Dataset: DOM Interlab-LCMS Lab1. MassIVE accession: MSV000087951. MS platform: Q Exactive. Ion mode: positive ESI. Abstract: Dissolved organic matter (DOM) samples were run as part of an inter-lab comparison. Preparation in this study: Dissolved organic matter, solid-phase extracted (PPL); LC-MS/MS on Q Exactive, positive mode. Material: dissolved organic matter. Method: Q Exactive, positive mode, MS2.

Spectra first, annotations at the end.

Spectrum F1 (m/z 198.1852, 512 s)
79.054/39 [C6H7+]  81.070/178 [C6H9+]  82.047/35  83.050/33 [C5H7O+]  83.086/290 [C6H11+]  84.044/35 [C4H6NO+]  85.064/36 [C5H9O+]  91.054/404 [C7H7+]  93.070/102 [C7H9+]  95.086/133 [C7H11+]  97.065/118 [C6H9O+]  97.101/198 [C7H13+]  100.076/123 [C5H10NO+ loss of C7H14]  107.086/179 [C8H11+ loss of C4H13NO]  109.102/82 [C8H13+ loss of C4H11NO]  110.097/44 [C7H12N+ loss of C5H12O]  110.104/64  111.081/144 [C7H11O+ loss of C5H13N]  114.092/97 [C6H12NO+ loss of C6H12]  116.107/313 [C6H14NO+ loss of C6H10]  121.101/155 [C9H13+ loss of C3H11NO]  122.105/57  125.096/73 [C8H13O+ loss of C4H11N]  128.107/79 [C7H14NO+ loss of C5H10]  135.118/69 [C10H15+ loss of C2H9NO]  138.091/80  163.148/488 [C12H19+ loss of H2O + NH3]  170.118/59  181.159/312 [C12H21O+ loss of NH3]  198.185/999 [C12H24NO+ precursor]
Spectrum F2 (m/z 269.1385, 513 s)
93.070/26  107.086/135 [C8H11+]  109.101/36  115.039/33  119.086/22  121.101/66 [C9H13+]  131.086/24  133.101/30  135.081/79 [C9H11O+]  139.112/90 [C9H15O+]  149.096/142 [C10H13O+]  153.055/23  159.080/21  167.071/28  167.107/289 [C10H15O2+]  177.091/107 [C11H13O2+ loss of C3H8O3]  181.122/25  191.107/34  195.102/999 [C11H15O3+ loss of C3H6O2]  205.086/56 [C12H13O3+ loss of C2H8O2]  209.117/127 [C12H17O3+ loss of C2H4O2]  237.112/490 [C13H17O4+ loss of CH4O]  269.138/139 [C14H21O5+ precursor]
Spectrum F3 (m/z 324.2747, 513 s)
81.070/69 [C6H9+]  97.101/49 [C7H13+]  101.096/63 [C6H13O+]  109.065/69 [C7H9O+]  111.044/61 [C6H7O2+]  115.112/522 [C7H15O+]  117.091/379 [C6H13O2+]  119.086/59 [C9H11+]  121.102/50 [C9H13+]  133.101/83 [C10H13+]  153.091/50 [C9H13O2+]  159.117/57 [C12H15+]  161.096/57  173.154/999 [C10H21O2+]  175.133/55 [C9H19O3+]  179.143/53  187.112/66  193.123/52  215.106/108  229.122/69  233.119/83  233.154/103  247.133/100  247.169/49  257.117/57  261.148/58  261.185/78  264.159/116  271.169/72  275.128/131  289.142/88  289.180/161  306.209/58  307.154/131  307.191/207  307.248/602 [C16H35O5+ loss of NH3]
Spectrum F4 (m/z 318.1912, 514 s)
107.086/36  115.039/34  121.101/27  135.080/23  149.096/79 [C10H13O+]  167.107/106 [C10H15O2+]  177.091/97  191.107/23  195.065/25  195.102/716  205.086/56 [C12H13O3+]  209.117/116 [C12H17O3+]  237.112/741 [C13H17O4+ loss of C2H11NO2]  241.143/27  269.138/999 [C14H21O5+ loss of CH7NO]
Spectrum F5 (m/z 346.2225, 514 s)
95.086/22  111.044/77 [C6H7O2+]  119.086/21  121.101/23  137.096/37  159.117/23  163.112/22  173.133/30  181.122/39  191.143/25  201.128/45 [C14H17O+]  209.154/70 [C13H21O2+]  219.138/91 [C14H19O2+]  229.122/58 [C15H17O2+]  237.149/445 [C14H21O3+]  247.133/129 [C15H19O3+ loss of C2H13NO3]  261.185/23  265.144/999 [C15H21O4+ loss of C2H11NO2]  279.159/34  297.170/51 [C16H25O5+ loss of CH7NO]
Spectrum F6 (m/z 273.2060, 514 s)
81.070/444 [C6H9+]  83.086/210 [C6H11+]  93.070/243 [C7H9+]  95.086/617 [C7H11+]  97.065/204 [C6H9O+]  105.070/209 [C8H9+]  107.086/292 [C8H11+]  109.101/225 [C8H13+]  111.080/186 [C7H11O+]  119.086/147 [C9H11+]  121.101/517 [C9H13+]  131.086/276 [C10H11+]  135.117/355 [C10H15+]  139.075/192 [C8H11O2+]  140.079/158  145.101/380 [C11H13+]  147.117/619 [C11H15+]  149.096/193 [C10H13O+]  163.112/378  163.148/156 [C12H19+]  167.107/196  177.164/366 [C13H21+ loss of C2H8O4]  181.122/542  187.148/715 [C14H19+ loss of CH10O4]  191.107/314  195.139/213 [C12H19O2+ loss of C3H10O2]  196.141/480  205.159/304 [C14H21O+ loss of CH8O3]  209.117/342  223.169/999 [C14H23O2+ loss of CH6O2]  224.136/183  227.129/230  241.143/143  241.180/166 [C14H25O3+ loss of CH4O]  242.147/404  255.138/174
Spectrum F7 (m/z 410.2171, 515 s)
81.070/285 [C6H9+]  109.065/319 [C7H9O+]  119.086/585 [C9H11+]  123.080/296 [C8H11O+]  137.060/304 [C8H9O2+]  171.117/490 [C13H15+]  179.107/755 [C11H15O2+]  197.081/706 [C10H13O4+]  199.113/388 [C14H15O+]  203.107/319 [C13H15O2+]  217.123/284 [C14H17O2+]  227.107/341  231.139/397 [C15H19O2+]  241.123/284  245.117/285 [C15H17O3+]  255.138/467  259.133/390 [C16H19O3+]  269.154/264 [C18H21O2+]  273.149/303 [C17H21O3+]  277.144/779 [C16H21O4+]  283.133/373 [C18H19O3+]  287.128/265  287.164/314 [C18H23O3+]  297.149/287 [C19H21O3+]  301.144/511 [C18H21O4+]  305.138/280 [C17H21O5+]  315.160/999 [C19H23O4+ loss of C2H9NO3]  319.155/275 [C18H23O5+ loss of C3H9NO2]  333.170/790 [C19H25O5+ loss of C2H7NO2]  343.154/519 [C20H23O5+ loss of CH9NO2]  347.186/393 [C20H27O5+ loss of CH5NO2]  361.165/777 [C20H25O6+ loss of CH7NO]  365.197/342 [C20H29O6+ loss of CH3NO]  375.178/534  375.221/377  393.189/861
Spectrum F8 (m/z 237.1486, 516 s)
79.054/240 [C6H7+]  81.070/436 [C6H9+]  83.049/508 [C5H7O+]  91.054/132 [C7H7+]  93.070/374 [C7H9+]  95.086/548 [C7H11+]  97.065/206 [C6H9O+]  105.070/126 [C8H9+]  107.086/414 [C8H11+]  109.065/134 [C7H9O+]  109.101/303 [C8H13+]  111.044/999 [C6H7O2+]  119.086/127 [C9H11+]  121.065/116 [C8H9O+]  121.101/506 [C9H13+]  123.081/119 [C8H11O+]  131.086/240 [C10H11+]  135.081/190 [C9H11O+]  135.117/185 [C10H15+]  145.101/219 [C11H13+ loss of C3H8O3]  149.096/178 [C10H13O+ loss of C4H8O2]  149.133/147 [C11H17+ loss of C3H4O3]  159.117/402 [C12H15+ loss of C2H6O3]  163.112/211 [C11H15O+ loss of C3H6O2]  163.148/248 [C12H19+ loss of C2H2O3]  173.133/180 [C13H17+ loss of CH2O2 + H2O]  177.091/141 [C11H13O2+ loss of C3H8O]  177.128/468 [C12H17O+ loss of C2H4O2]  181.159/503 [C12H21O+ loss of C2O2]  187.148/165  191.143/110 [C13H19O+ loss of CH2O2]  195.102/145 [C11H15O3+ loss of C3H6]  205.123/495 [C13H17O2+ loss of CH4O]  209.154/198 [C13H21O2+ loss of CO]  219.138/155 [C14H19O2+ loss of H2O]  237.148/403 [C14H21O3+ precursor]
Spectrum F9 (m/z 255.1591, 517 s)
79.055/157 [C6H7+]  81.070/366 [C6H9+]  93.070/332 [C7H9+]  95.086/491 [C7H11+]  107.086/489 [C8H11+]  109.101/475 [C8H13+]  111.044/257 [C6H7O2+]  111.080/264 [C7H11O+]  119.086/212 [C9H11+]  121.065/280 [C8H9O+]  121.101/381 [C9H13+]  135.081/222 [C9H11O+]  135.117/379 [C10H15+]  137.096/157 [C9H13O+]  139.075/389 [C8H11O2+]  145.101/185 [C11H13+]  149.133/459 [C11H17+]  153.091/158 [C9H13O2+]  159.117/381 [C12H15+ loss of C2H8O4]  163.112/219 [C11H15O+ loss of C3H8O3]  163.148/168 [C12H19+ loss of C2H4O4]  177.127/685 [C12H17O+ loss of C2H6O3]  181.086/268 [C10H13O3+ loss of C4H10O]  181.159/268 [C12H21O+ loss of C2H2O3]  195.102/154 [C11H15O3+ loss of C3H8O]  195.138/999 [C12H19O2+ loss of C2H4O2]  205.122/593 [C13H17O2+ loss of CH6O2]  205.158/160  209.153/160  223.133/691 [C13H19O3+ loss of CH4O]  223.168/185  237.091/180  237.149/272 [C14H21O3+ loss of H2O]  237.184/183  241.144/659 [C13H21O4+ loss of CH2]  255.160/221 [C14H23O4+ precursor]
Spectrum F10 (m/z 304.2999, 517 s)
81.070/11  91.054/418 [C7H7+]  111.044/13  181.159/18  209.153/15  212.237/257 [C14H30N+ loss of C7H8]  237.149/33  255.159/82  269.176/14  304.300/999 [C21H38N+ precursor]
Spectrum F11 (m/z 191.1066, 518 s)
79.054/63 [C6H7+]  81.070/82 [C6H9+]  83.050/22  91.054/98 [C7H7+]  93.070/124 [C7H9+ loss of C5H6O2]  95.049/25  97.065/38 [C6H9O+ loss of C6H6O]  105.070/67 [C8H9+ loss of C4H6O2]  107.049/19  107.086/141 [C8H11+ loss of C4H4O2]  109.065/18  111.044/47 [C6H7O2+ loss of C6H8]  117.070/82 [C9H9+ loss of C3H6O2]  119.086/108 [C9H11+ loss of C3H4O2]  121.065/46 [C8H9O+ loss of C4H6O]  121.101/137 [C9H13+ loss of C3H2O2]  123.117/17  125.060/21  129.070/53 [C10H9+ loss of C2H6O2]  131.049/17  131.086/278 [C10H11+ loss of C2H4O2]  133.101/24  135.080/43 [C9H11O+ loss of C3H4O]  135.117/175 [C10H15+ loss of C2O2]  145.065/27  145.101/423 [C11H13+ loss of CH2O2]  147.081/27  147.117/79 [C11H15+ loss of CO2]  149.096/116 [C10H13O+ loss of C2H2O]  155.086/66 [C12H11+ loss of 2 H2O]  163.112/823 [C11H15O+ loss of CO]  173.096/385 [C12H13O+ loss of H2O]  173.133/21  181.122/50  191.107/999 [C12H15O2+ precursor]
Spectrum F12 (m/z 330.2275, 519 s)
81.070/43 [C6H9+]  95.086/38  107.086/40  109.065/38  109.101/39  111.044/29  119.086/37  121.065/44 [C8H9O+]  121.101/39  123.081/30  125.060/54 [C7H9O2+]  125.096/29  133.101/35  137.060/103 [C8H9O2+]  137.096/122 [C9H13O+]  147.117/40 [C11H15+]  153.091/28  161.096/55 [C11H13O+]  163.076/43 [C10H11O2+]  163.148/33  175.148/58 [C13H19+]  195.101/27  199.148/64 [C15H19+]  217.159/127 [C15H21O+]  221.117/30  227.143/59 [C16H19O+]  235.169/397 [C15H23O2+ loss of C2H9NO3]  245.154/203 [C16H21O2+ loss of CH11NO3]  249.112/35  249.185/54 [C16H25O2+ loss of CH7NO3]  263.164/999 [C16H23O3+ loss of CH9NO2]  281.142/36  281.175/755 [C16H25O4+ loss of CH7NO]  295.192/60  299.186/36  313.202/61 [C17H29O5+ loss of NH3]
Spectrum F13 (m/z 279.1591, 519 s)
81.070/121 [C6H9+]  85.065/104 [C5H9O+]  95.086/157 [C7H11+]  105.070/116 [C8H9+]  107.086/116 [C8H11+]  109.065/91 [C7H9O+]  109.101/94 [C8H13+]  119.086/139 [C9H11+]  121.065/424 [C8H9O+]  121.101/101 [C9H13+]  123.081/128 [C8H11O+]  131.085/125 [C10H11+]  133.101/120 [C10H13+]  135.080/211 [C9H11O+]  145.102/117 [C11H13+]  149.096/106 [C10H13O+]  159.081/168 [C11H11O+]  159.117/392 [C12H15+]  163.112/111 [C11H15O+]  173.096/95 [C12H13O+]  173.133/281 [C13H17+]  177.128/334 [C12H17O+]  183.117/183 [C14H15+ loss of C2H8O4]  187.075/115  187.112/126 [C13H15O+ loss of C3H8O3]  191.143/114 [C13H19O+ loss of C3H4O3]  201.127/999 [C14H17O+ loss of C2H6O3]  205.122/131 [C13H17O2+ loss of C3H6O2]  219.104/130  219.138/750 [C14H19O2+ loss of C2H4O2]  229.123/193 [C15H17O2+ loss of CH6O2]  247.133/433 [C15H19O3+ loss of CH4O]  251.164/136 [C15H23O3+ loss of CO]  261.150/216 [C16H21O3+ loss of H2O]  261.182/123  279.159/797 [C16H23O4+ precursor]
Spectrum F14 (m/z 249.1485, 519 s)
79.055/24  81.070/32  91.054/27  93.070/27  105.070/52 [C8H9+]  107.086/37  119.086/85 [C9H11+]  121.101/24  129.070/103 [C10H9+]  131.086/36  133.101/41 [C10H13+]  135.080/21  137.060/140 [C8H9O2+]  143.086/136 [C11H11+]  145.101/40  147.081/45 [C10H11O+]  147.117/47 [C11H15+]  157.101/48 [C12H13+ loss of C3H8O3]  161.060/34  161.096/120 [C11H13O+ loss of C4H8O2]  161.132/45 [C12H17+ loss of C3H4O3]  171.117/516 [C13H15+ loss of C2H6O3]  173.096/23  175.076/74 [C11H11O2+ loss of C4H10O]  175.112/81 [C12H15O+ loss of C3H6O2]  181.101/26  189.091/81 [C12H13O2+ loss of C3H8O]  189.128/450 [C13H17O+ loss of C2H4O2]  199.112/86 [C14H15O+ loss of CH6O2]  203.143/26  217.087/36  217.123/999 [C14H17O2+ loss of CH4O]  231.138/28  249.149/176 [C15H21O3+ precursor]
Spectrum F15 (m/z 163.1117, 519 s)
79.050/34  79.055/161 [C6H7+ loss of C5H8O]  81.070/123 [C6H9+ loss of C5H6O]  91.054/93 [C7H7+ loss of C4H8O]  93.070/250 [C7H9+ loss of C4H6O]  95.049/59 [C6H7O+ loss of C5H8]  105.034/411 [C7H5O+ loss of C4H10]  105.070/103 [C8H9+ loss of C3H6O]  107.049/99 [C7H7O+ loss of C4H8]  107.086/235 [C8H11+ loss of C3H4O]  117.070/153 [C9H9+ loss of C2H6O]  119.086/106 [C9H11+ loss of C2H4O]  121.065/141 [C8H9O+ loss of C3H6]  121.101/238 [C9H13+ loss of C2H2O]  135.081/185 [C9H11O+ loss of C2H4]  135.117/174 [C10H15+ loss of CO]  145.065/86  145.101/211 [C11H13+ loss of H2O]  163.112/999 [C11H15O+ precursor]
Spectrum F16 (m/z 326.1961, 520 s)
95.086/178 [C7H11+]  97.065/165 [C6H9O+]  107.085/147 [C8H11+]  109.065/155 [C7H9O+]  109.101/456 [C8H13+]  119.085/130 [C9H11+]  123.044/160 [C7H7O2+]  137.096/135 [C9H13O+]  143.107/187 [C8H15O2+]  151.076/202 [C9H11O2+]  152.071/293 [C8H10NO2+]  153.055/477 [C8H9O3+]  161.096/152 [C11H13O+]  171.117/132 [C13H15+]  175.112/142 [C12H15O+]  189.091/140  189.127/139 [C13H17O+]  206.118/166 [C12H16NO2+]  206.154/999 [C13H20NO+]  207.101/250 [C12H15O3+]  217.123/218 [C14H17O2+]  221.117/135 [C13H17O3+]  231.138/449 [C15H19O2+ loss of C2H9NO3]  234.113/138  234.149/341 [C14H20NO2+ loss of C3H8O3]  235.134/150 [C14H19O3+ loss of C3H9NO2]  249.149/369 [C15H21O3+ loss of C2H7NO2]  259.133/265 [C16H19O3+ loss of CH9NO2]  263.165/165 [C16H23O3+ loss of CH5NO2]  266.175/717 [C15H24NO3+ loss of C2H4O2]  277.144/431 [C16H21O4+ loss of CH7NO]  291.159/992 [C17H23O4+ loss of H2O + NH3]  291.195/326  294.136/199  295.155/157 [C16H23O5+ loss of CH5N]  309.170/355 [C17H25O5+ loss of NH3]
Spectrum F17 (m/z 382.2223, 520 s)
95.086/109 [C7H11+]  121.101/109 [C9H13+]  133.101/157 [C10H13+]  159.117/123 [C12H15+]  171.117/130 [C13H15+]  173.133/285 [C13H17+]  185.133/189 [C14H17+]  187.148/559 [C14H19+]  201.127/159 [C14H17O+]  215.180/158 [C16H23+]  225.164/220 [C17H21+]  227.144/122  227.179/237 [C17H23+]  241.159/210 [C17H21O+]  243.175/999 [C17H23O+]  245.118/137  245.154/117 [C16H21O2+]  255.138/124 [C17H19O2+]  259.170/258 [C17H23O2+]  261.184/135  269.154/148 [C18H21O2+]  273.149/133 [C17H21O3+]  273.185/139 [C18H25O2+]  275.201/287 [C18H27O2+]  287.128/130 [C17H19O4+ loss of C3H13NO2]  287.165/536 [C18H23O3+ loss of C2H9NO3]  289.179/180 [C18H25O3+ loss of C2H7NO3]  301.143/124 [C18H21O4+ loss of C2H11NO2]  305.139/120 [C17H21O5+ loss of C3H11NO]  305.175/284 [C18H25O4+ loss of C2H7NO2]  315.159/483 [C19H23O4+ loss of CH9NO2]  319.191/276 [C19H27O4+ loss of CH5NO2]  333.133/112  333.170/809 [C19H25O5+ loss of CH7NO]  347.186/348 [C20H27O5+ loss of H2O + NH3]  365.196/400 [C20H29O6+ loss of NH3]
Spectrum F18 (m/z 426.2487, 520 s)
81.070/199 [C6H9+]  83.049/186 [C5H7O+]  95.049/233 [C6H7O+]  119.085/185 [C9H11+]  143.071/357 [C7H11O3+]  161.096/233 [C11H13O+]  163.075/193 [C10H11O2+]  173.096/225 [C12H13O+]  179.107/510 [C11H15O2+]  191.107/240 [C12H15O2+]  215.107/190 [C14H15O2+]  229.122/422 [C15H17O2+]  233.118/178 [C14H17O3+]  257.154/320  271.134/181  271.170/324  281.154/270 [C19H21O2+]  285.149/250  287.128/185  299.128/253  299.165/999 [C19H23O3+]  303.159/241  317.139/294  317.175/707 [C19H25O4+]  327.160/426 [C20H23O4+ loss of C2H13NO3]  331.154/303 [C19H23O5+ loss of C3H13NO2]  331.191/336 [C20H27O4+ loss of C2H9NO3]  345.170/674 [C20H25O5+ loss of C2H11NO2]  349.164/242  349.202/778 [C20H29O5+ loss of C2H7NO2]  359.148/215  359.186/669 [C21H27O5+ loss of CH9NO2]  377.158/456  377.197/981 [C21H29O6+ loss of CH7NO]  391.167/188  409.177/206

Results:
F1 (198.1852): Ion formula C12H24NO+; adduct and structure open.
F2 (269.1385): Ion formula C14H21O5+; adduct and structure open.
F3 (324.2747): C16H38NO5+; most likely C16H34O5 as [M+NH4]+. No structure assigned. Likely class: Organooxygen compounds.
Candidates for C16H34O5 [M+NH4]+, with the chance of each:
CCCCOCC(C)OCC(C)OCC(C)OCC(C)O: 9%
3-[3-[3-(3-butoxypropoxy)propoxy]propoxy]propan-1-ol, CCCCOCCCOCCCOCCCOCCCO: 8%
something else: 83%
F4 (318.1912): C15H28NO6+; most likely C15H24O6 as [M+NH4]+. No structure assigned.
F5 (346.2225): Ion formula C17H32NO6+; adduct and structure open.
F6 (273.2060): C15H29O4+; most likely C15H28O4 as [M+H]+. No structure assigned.
F7 (410.2171): C21H32NO7+; most likely C21H28O7 as [M+NH4]+. No structure assigned.
F8 (237.1486): Ion formula C14H21O3+; adduct and structure open. Possibly an in-source product of F5.
F9 (255.1591): Ion formula C14H23O4+; adduct and structure open.
F10 (304.2999): [M]+ of C21H38N: Benzododecinium, CCCCCCCCCCCC[N+](C)(C)Cc1ccccc1, or an isomer much like it. Likely class: Benzene and substituted derivatives.
Candidates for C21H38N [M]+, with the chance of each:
Benzododecinium, CCCCCCCCCCCC[N+](C)(C)Cc1ccccc1: 94%
something else: 6%
F11 (191.1066): Ion formula C12H15O2+; adduct and structure open.
F12 (330.2275): Ion formula C17H32NO5+; adduct and structure open.
F13 (279.1591): Ion formula C16H23O4+; adduct and structure open.
F14 (249.1485): Ion formula C15H21O3+; adduct and structure open.
F15 (163.1117): Ion formula C11H15O+; adduct and structure open. Co-elutes with F9, which gives this ion as a fragment: possibly formed in the source.
F16 (326.1961): Ion formula C17H28NO5+; adduct and structure open.
F17 (382.2223): C20H32NO6+; most likely C20H28O6 as [M+NH4]+. No structure assigned.
F18 (426.2487): C22H36NO7+; most likely C22H32O7 as [M+NH4]+. No structure assigned.
